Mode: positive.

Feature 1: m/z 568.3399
(81.070, 16) (C6H9+)
(86.096, 16) (C5H12N+)
(91.054, 11) (C7H7+)
(93.070, 12) (C7H9+)
(95.049, 14) (C6H7O+)
(95.086, 15) (C7H11+)
(101.060, 11) (C5H9O2+)
(104.107, 46) (C5H14NO+)
(105.070, 14) (C8H9+)
(107.086, 17) (C8H11+)
(109.065, 16) (C7H9O+)
(109.101, 18) (C8H13+)
(119.086, 15) (C9H11+)
(121.101, 12) (C9H13+)
(133.101, 12)
(145.101, 14) (C11H13+)
(149.096, 11) (C10H13O+)
(161.096, 10) (C11H13O+)
(165.091, 10) (C10H13O2+)
(184.073, 100) (C5H15NO4P+)
(465.299, 26)
(568.333, 10) (C30H51NO7P+ precursor)
Best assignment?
[M+H]+ of LPC 22:6, C30H50NO7P (rule-based lipid annotation). The chain is known only by its carbons and double bonds. It comes off at 10.0 min.

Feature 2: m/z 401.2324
(79.054, 19) (C6H7+)
(81.070, 26) (C6H9+)
(95.085, 28) (C7H11+)
(105.070, 28) (C8H9+)
(107.086, 71) (C8H11+)
(109.065, 29) (C7H9O+)
(109.101, 23)
(119.086, 24) (C9H11+)
(121.101, 20) (C9H13+)
(123.081, 27) (C8H11O+)
(131.086, 20) (C10H11+)
(133.101, 27)
(135.080, 48) (C9H11O+)
(145.101, 21) (C11H13+)
(149.096, 18) (C10H13O+)
(151.075, 21) (C9H11O2+)
(159.117, 20) (C12H15+)
(169.086, 26)
(171.117, 20) (C13H15+)
(369.206, 21)
(383.219, 25)
(401.232, 100) (C24H33O5+ precursor)
Which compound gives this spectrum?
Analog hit: Canrenoic acid | CC12CCC(=O)C=C1C=CC1C2CCC2(C)C1CCC2(O)CCC(=O)O | [M+H]+ | delta +42.0106 | +C2H2O. (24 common, 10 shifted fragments) Ion C24H33O5+, neutral C24H32O5. The link is tentative. It comes off at 10.0 min.

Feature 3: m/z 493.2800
(81.070, 35) (C6H9+)
(93.070, 37) (C7H9+)
(95.049, 37) (C6H7O+)
(95.086, 46) (C7H11+)
(105.070, 34) (C8H9+)
(107.085, 100) (C8H11+)
(109.065, 36) (C7H9O+)
(109.101, 35) (C8H13+)
(119.086, 46) (C9H11+)
(121.101, 60) (C9H13+)
(123.081, 40) (C8H11O+)
(133.101, 35)
(135.080, 30) (C9H11O+)
(145.101, 44) (C11H13+)
(147.117, 32) (C11H15+)
(149.096, 64) (C10H13O+)
(157.100, 33) (C12H13+)
(159.117, 35) (C12H15+)
(161.096, 30) (C11H13O+)
(175.112, 32) (C12H15O+)
(443.248, 35)
(461.256, 29)
What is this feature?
The ion is C27H41O8+. Confidence 0.98. It comes off at 10.0 min.

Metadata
Source given for the study: environmental samples
Mass spectrometer: Q Exactive
Run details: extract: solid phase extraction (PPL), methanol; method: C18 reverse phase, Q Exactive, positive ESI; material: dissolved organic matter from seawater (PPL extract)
Title: Lab ETNP 2017 and 2018
Tags: DOM, marine metabolomes
